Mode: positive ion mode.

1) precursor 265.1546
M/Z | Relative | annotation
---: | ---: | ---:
72.081 | 0.03 | C4H10N+ (piece *CCCCN)
115.087 | 0.03 | C5H11N2O+ (piece *C(=O)NCCCCN)
120.081 | 0.25 | 
177.054 | 1.00 | C10H9O3+ feruloyl acylium
248.128 | 0.16 | C14H18NO3+ (loss of NH3)
265.154 | 0.55 | C14H21N2O3+ (precursor)
-> [M+H]+, C14H20N2O3, COc1cc(C=CC(=O)NCCCCN)ccc1O, Feruloylputrescine [level 2]. Compound class: Phenylpropanoids and polyketides > Cinnamic acids and derivatives. Observed at 3.2 min.

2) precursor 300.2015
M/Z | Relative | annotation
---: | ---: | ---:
89.060 | 0.50 | C4H9O2+ (piece *CCOCCO)
113.059 | 0.03 | 
133.086 | 0.38 | C6H13O3+ (piece *CCOCCOCCO)
177.112 | 0.18 | 
223.133 | 0.05 | 
239.149 | 0.03 | 
241.143 | 0.03 | 
276.897 | 0.03 | 
283.175 | 1.00 | C12H27O7+ (loss of NH3)
290.324 | 0.02 | 
-> Best structure, with high confidence: Hexaethylene glycol, OCCOCCOCCOCCOCCOCCO (C12H26O7, [M+NH4]+). Likely class: Organooxygen compounds. Estimated probability 0.92. Observed at 2.6 min.
Possible structures for C12H26O7 [M+NH4]+ (probability): 0.92 Hexaethylene glycol, OCCOCCOCCOCCOCCOCCO; 0.08 something else

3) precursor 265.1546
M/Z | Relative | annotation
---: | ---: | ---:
72.081 | 0.08 | C4H10N+ (piece *CCCCN)
89.108 | 0.17 | C4H13N2+ (piece *NCCCCN)
115.087 | 0.04 | C5H11N2O+ (piece *C(=O)NCCCCN)
145.029 | 0.04 | C9H5O2+
177.054 | 1.00 | C10H9O3+ feruloyl acylium
248.127 | 0.09 | C14H18NO3+ (loss of NH3)
265.154 | 0.42 | C14H21N2O3+ (precursor)
-> C14H20N2O3, seen as [M+H]+. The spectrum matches Feruloylputrescine, COc1cc(C=CC(=O)NCCCCN)ccc1O (MSI level 2). Regioisomers cannot be ruled out by MS2. Observed at 2.2 min.

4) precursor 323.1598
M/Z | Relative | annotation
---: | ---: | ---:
72.081 | 0.08 | C4H10N+
84.081 | 0.01 | 
101.107 | 0.01 | 
143.118 | 0.02 | C7H15N2O+
144.102 | 0.10 | C7H14NO2+
161.128 | 0.23 | C7H17N2O2+
163.039 | 0.34 | C9H7O3+
234.112 | 0.09 | C13H16NO3+ (loss of C3H7NO2)
263.139 | 0.03 | C14H19N2O3+ (loss of C2H4O2)
291.097 | 0.01 | 
305.193 | 0.01 | 
323.160 | 1.00 | C16H23N2O5+ (precursor)
-> C16H23N2O5+; most likely C16H22N2O5 as [M+H]+. No structure assigned. Likely class: Cinnamic acids and derivatives. Estimated probability 0.99. Observed at 1.7 min.
Possible structures for C16H22N2O5 [M+H]+ (probability): 0.11 O=C(O)CCNCCCCNC(=O)C=Cc1ccc(O)c(O)c1 (in silico); 0.89 something else

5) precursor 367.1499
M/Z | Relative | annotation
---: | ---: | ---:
243.113 | 0.05 | C14H15N2O2+
257.092 | 0.05 | C14H13N2O3+
271.107 | 0.65 | C15H15N2O3+ (loss of C2H8O4)
273.123 | 0.04 | C15H17N2O3+ (loss of C2H6O4)
281.092 | 0.04 | 
287.102 | 0.12 | C15H15N2O4+ (loss of C2H8O3)
289.118 | 0.03 | 
299.102 | 0.24 | C16H15N2O4+ (loss of CH8O3)
305.113 | 0.06 | C15H17N2O5+ (loss of C2H6O2)
317.113 | 0.34 | C16H17N2O5+ (loss of CH6O2)
335.123 | 1.00 | C16H19N2O6+ (loss of CH4O)
349.137 | 0.03 | 
-> C17H23N2O7+; most likely C17H22N2O7 as [M+H]+. No structure assigned. Estimated probability 0.96. Observed at 3.5 min.

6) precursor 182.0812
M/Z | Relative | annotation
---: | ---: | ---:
119.049 | 0.09 | C8H7O+ (loss of CH5NO2)
123.044 | 0.22 | C7H7O2+ (loss of C2H5NO)
136.076 | 1.00 | C8H10NO+ (loss of CH2O2)
147.044 | 0.15 | C9H7O2+ (loss of H2O + NH3)
165.054 | 0.73 | C9H9O3+ (loss of NH3)
182.081 | 0.18 | C9H12NO3+ (precursor)
-> Putatively Tyrosine (C9H11NO3, [M+H]+): NC(Cc1ccc(O)cc1)C(=O)O Regioisomers cannot be ruled out by MS2. Observed at 1.0 min.

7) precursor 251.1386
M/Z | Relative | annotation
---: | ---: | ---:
68.953 | 0.02 | 
72.081 | 0.26 | C4H10N+ (piece *CCCCN)
89.108 | 0.51 | C4H13N2+ (piece *NCCCCN)
115.087 | 0.03 | 
163.039 | 1.00 | C9H7O3+ caffeoyl acylium
234.112 | 0.32 | C13H16NO3+ (loss of NH3)
251.139 | 0.76 | C13H19N2O3+ (precursor)
-> Best structure, with high confidence: Caffeoyl putrescin, NCCCCNC(=O)C=Cc1ccc(O)c(O)c1 (C13H18N2O3, [M+H]+). Likely class: Cinnamic acids and derivatives. Estimated probability 0.99. Observed at 1.6 min.
Possible structures for C13H18N2O3 [M+H]+ (probability): 0.99 Caffeoyl putrescin, NCCCCNC(=O)C=Cc1ccc(O)c(O)c1; 0.01 something else

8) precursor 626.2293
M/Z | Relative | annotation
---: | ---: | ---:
69.034 | 0.17 | C4H5O+
73.029 | 0.08 | C3H5O2+
85.029 | 0.44 | C4H5O2+
87.045 | 0.22 | C4H7O2+
97.029 | 0.43 | C5H5O2+
115.039 | 1.00 | C5H7O3+
127.039 | 0.22 | C6H7O3+
133.049 | 0.94 | C5H9O4+
145.049 | 0.44 | C6H9O4+
153.054 | 0.10 | C8H9O3+
163.059 | 0.17 | C6H11O5+
223.060 | 0.04 | C11H11O5+
241.070 | 0.05 | C11H13O6+
259.081 | 0.18 | C11H15O7+
277.093 | 0.05 | 
295.102 | 0.32 | C11H19O9+
325.112 | 0.33 | C12H21O10+
-> C25H40NO17+; most likely C25H36O17 as [M+NH4]+. No structure assigned. Estimated probability 0.96. Observed at 3.3 min.

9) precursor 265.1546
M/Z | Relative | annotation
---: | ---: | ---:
72.081 | 0.03 | C4H10N+ (piece *CCCCN)
115.087 | 0.04 | C5H11N2O+ (piece *C(=O)NCCCCN)
177.054 | 1.00 | C10H9O3+ feruloyl acylium
248.128 | 0.16 | C14H18NO3+ (loss of NH3)
265.154 | 0.50 | C14H21N2O3+ (precursor)
-> Feruloylputrescine, C14H20N2O3, [M+H]+, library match (level 2). SMILES COc1cc(C=CC(=O)NCCCCN)ccc1O. Observed at 3.4 min.

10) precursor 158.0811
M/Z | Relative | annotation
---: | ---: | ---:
70.066 | 0.19 | C4H8N+ (loss of C3H4O3)
98.060 | 0.76 | C5H8NO+ (loss of C2H4O2)
106.992 | 0.02 | 
112.076 | 0.26 | C6H10NO+ (loss of CH2O2)
116.071 | 0.08 | C5H10NO2+ (loss of C2H2O)
125.002 | 0.05 | 
140.070 | 0.45 | C7H10NO2+ (loss of H2O)
158.081 | 1.00 | C7H12NO3+ (precursor)
-> C7H12NO3+; most likely C7H11NO3 as [M+H]+. No structure assigned. Estimated probability 0.93. Observed at 1.7 min.

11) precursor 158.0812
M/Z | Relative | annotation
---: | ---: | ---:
67.055 | 0.02 | 
68.050 | 0.02 | 
70.066 | 0.02 | 
80.050 | 0.02 | 
94.065 | 0.05 | C6H8N+ (loss of CH2O2 + H2O)
95.050 | 0.06 | C6H7O+ (loss of CH5NO2)
96.045 | 0.02 | 
97.029 | 0.13 | C5H5O2+ (loss of C2H7NO)
98.060 | 0.15 | C5H8NO+ (loss of C2H4O2)
110.060 | 0.02 | 
111.044 | 0.02 | 
112.039 | 0.02 | 
112.076 | 0.06 | C6H10NO+ (loss of CH2O2)
113.060 | 0.02 | 
114.055 | 0.06 | C5H8NO2+ (loss of C2H4O)
122.060 | 0.06 | C7H8NO+ (loss of 2 H2O)
123.044 | 0.08 | C7H7O2+ (loss of H2O + NH3)
125.002 | 0.03 | 
140.070 | 0.73 | C7H10NO2+ (loss of H2O)
141.054 | 0.11 | C7H9O3+ (loss of NH3)
158.081 | 1.00 | C7H12NO3+ (precursor)
-> The ion is C7H12NO3+. Estimated probability 0.97. Observed at 0.9 min.

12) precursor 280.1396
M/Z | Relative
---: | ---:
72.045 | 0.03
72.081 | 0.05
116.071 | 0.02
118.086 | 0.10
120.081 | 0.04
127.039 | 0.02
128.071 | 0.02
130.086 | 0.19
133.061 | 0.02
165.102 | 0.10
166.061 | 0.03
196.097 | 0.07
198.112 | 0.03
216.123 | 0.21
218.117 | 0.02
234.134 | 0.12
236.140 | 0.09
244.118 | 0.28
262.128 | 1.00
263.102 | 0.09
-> Unknown. Observed at 1.0 min.

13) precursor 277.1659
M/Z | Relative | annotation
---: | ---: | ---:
72.081 | 0.01 | C4H10N+
111.942 | 0.01 | 
114.103 | 0.11 | C5H12N3+
115.087 | 0.05 | C5H11N2O+
131.129 | 0.01 | C5H15N4+
147.044 | 0.17 | C9H7O2+
217.133 | 0.03 | C13H17N2O+ (loss of CH4N2O)
218.117 | 0.04 | C13H16NO2+ (loss of CH5N3)
235.144 | 0.01 | C13H19N2O2+ (loss of CH2N2)
253.881 | 0.02 | 
260.139 | 0.11 | C14H18N3O2+ (loss of NH3)
277.165 | 1.00 | C14H21N4O2+ (precursor)
-> [M+H]+ of C14H20N4O2. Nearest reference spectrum Coumaroyl agmatine, NC(N)=NCCCCNC(=O)C=Cc1ccc(O)cc1; the fit is partial, so an isomer is as likely. Observed at 3.3 min.

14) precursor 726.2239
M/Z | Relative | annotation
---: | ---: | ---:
111.044 | 0.14 | C6H7O2+
123.044 | 0.03 | 
129.055 | 0.16 | C6H9O3+
139.039 | 0.24 | C7H7O3+
157.050 | 0.26 | C7H9O4+
163.039 | 1.00 | C9H7O3+
175.060 | 0.24 | C7H11O5+
227.055 | 0.04 | 
259.870 | 0.03 | 
269.080 | 0.04 | C16H13O4+
273.060 | 0.35 | C11H13O8+
279.064 | 0.06 | 
295.061 | 0.05 | C17H11O5+
296.063 | 0.05 | 
297.075 | 0.31 | C17H13O5+
325.070 | 0.18 | C18H13O6+
337.091 | 0.10 | C16H17O8+
355.101 | 0.13 | C16H19O9+
447.113 | 0.42 | C18H23O13+
499.124 | 0.29 | C25H23O11+
517.133 | 0.25 | C25H25O12+
691.183 | 0.08 | 
-> C32H40NO18+; most likely C32H36O18 as [M+NH4]+. No structure assigned. Estimated probability 0.93. Observed at 2.0 min.
Possible structures for C32H36O18 [M+NH4]+ (probability): 0.17 O=C(OC1CC(O)(C(=O)O)CC(O)C1O)C1C(C(=O)OC2CC(O)(C(=O)O)CC(O)C2O)C(c2ccc(O)c(O)c2)C1c1ccc(O)c(O)c1; 0.83 something else

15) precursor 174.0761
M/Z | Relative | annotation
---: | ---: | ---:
70.066 | 0.11 | C4H8N+
82.065 | 0.02 | 
95.050 | 0.03 | 
112.076 | 0.06 | C6H10NO+ (loss of CH2O3)
114.055 | 0.34 | C5H8NO2+ (loss of C2H4O2)
116.071 | 0.02 | 
128.071 | 1.00 | C6H10NO2+ (loss of CH2O2)
128.107 | 0.06 | 
130.086 | 0.08 | C6H12NO2+ (loss of CO2)
142.086 | 0.17 | 
156.065 | 0.11 | C7H10NO3+ (loss of H2O)
156.102 | 0.04 | 
174.076 | 0.83 | C7H12NO4+ (precursor)
-> The ion is C7H12NO4+. Likely class: Carboxylic acids and derivatives. Estimated probability 1.00. Observed at 1.0 min.

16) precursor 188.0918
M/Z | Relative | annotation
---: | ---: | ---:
128.071 | 0.87 | C6H10NO2+ (loss of C2H4O2)
142.086 | 0.46 | C7H12NO2+ (loss of CH2O2)
188.092 | 1.00 | C8H14NO4+ (precursor)
-> C8H14NO4+; most likely C8H13NO4 as [M+H]+. No structure assigned. Likely class: Carboxylic acids and derivatives. Estimated probability 0.98. Observed at 1.0 min.
Possible structures for C8H13NO4 [M+H]+ (probability): 0.50 1-(2-carboxyethyl)pyrrolidine-2-carboxylic acid, O=C(O)CCN1CCCC1C(=O)O; 0.50 something else

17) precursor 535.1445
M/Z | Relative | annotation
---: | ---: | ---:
69.034 | 0.10 | C4H5O+
83.049 | 0.09 | C5H7O+
95.049 | 0.22 | C6H7O+
111.044 | 0.42 | C6H7O2+
129.054 | 0.53 | C6H9O3+
139.039 | 0.38 | C7H7O3+
147.065 | 0.46 | C6H11O4+
157.049 | 0.67 | C7H9O4+
163.039 | 0.74 | C9H7O3+
164.883 | 0.04 | 
175.060 | 0.37 | C7H11O5+
193.070 | 1.00 | C7H13O6+
269.078 | 0.10 | 
273.060 | 0.19 | C11H13O8+
279.065 | 0.17 | C17H11O4+
297.075 | 0.52 | C17H13O5+
307.059 | 0.11 | C18H11O5+
325.070 | 0.37 | C18H13O6+
343.080 | 0.10 | 
354.140 | 0.05 | 
499.122 | 0.31 | C25H23O11+ (loss of 2 H2O)
-> C25H27O13+; most likely C25H26O13 as [M+H]+. No structure assigned. Estimated probability 0.98. Observed at 2.4 min.

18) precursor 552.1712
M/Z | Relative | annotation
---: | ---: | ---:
95.049 | 0.06 | C6H7O+
111.044 | 0.14 | C6H7O2+
129.055 | 0.32 | C6H9O3+
139.039 | 0.27 | C7H7O3+
147.065 | 0.29 | C6H11O4+
157.049 | 0.44 | C7H9O4+
163.039 | 0.16 | C9H7O3+
175.060 | 0.31 | C7H11O5+
193.071 | 1.00 | C7H13O6+
245.082 | 0.10 | C14H13O4+
269.081 | 0.07 | C16H13O4+
273.060 | 0.36 | C11H13O8+
279.065 | 0.11 | C17H11O4+
297.074 | 0.28 | 
301.306 | 0.04 | 
307.061 | 0.07 | 
325.070 | 0.25 | C18H13O6+
343.080 | 0.07 | C18H15O7+
499.124 | 0.26 | C25H23O11+ (loss of 2 H2O + NH3)
517.134 | 0.30 | C25H25O12+ (loss of H2O + NH3)
535.140 | 0.05 | 
-> The ion is C25H30NO13+. Estimated probability 1.00. Observed at 2.3 min.

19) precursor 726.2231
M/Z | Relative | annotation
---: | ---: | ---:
163.039 | 1.00 | C9H7O3+
337.092 | 0.02 | 
355.102 | 0.22 | C16H19O9+
499.123 | 0.10 | C25H23O11+
517.132 | 0.05 | 
-> C32H40NO18+; most likely C32H36O18 as [M+NH4]+. No structure assigned. Likely class: Organooxygen compounds. Estimated probability 0.92. Observed at 1.6 min.

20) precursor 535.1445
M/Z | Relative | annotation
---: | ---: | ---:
77.881 | 0.02 | 
95.049 | 0.02 | 
113.043 | 0.02 | 
153.054 | 0.02 | 
163.039 | 1.00 | C9H7O3+
181.049 | 0.07 | C9H9O4+
193.071 | 0.05 | C7H13O6+
196.156 | 0.02 | 
273.058 | 0.03 | 
279.066 | 0.03 | 
283.060 | 0.06 | C16H11O5+
297.075 | 0.04 | C17H13O5+
301.069 | 0.04 | 
325.070 | 0.21 | C18H13O6+
343.082 | 0.13 | C18H15O7+
472.511 | 0.02 | 
-> C25H27O13+; most likely C25H26O13 as [M+H]+. No structure assigned. Estimated probability 0.94. Observed at 3.0 min.

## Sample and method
Organism: Solanum
Mass spectrometer: Q Exactive Plus
Preparation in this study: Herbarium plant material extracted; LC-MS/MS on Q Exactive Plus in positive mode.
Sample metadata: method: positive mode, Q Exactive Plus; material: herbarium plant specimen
Project: RFA Herbarium Solanum samples 2018
Tags: Solanum, Herbarium
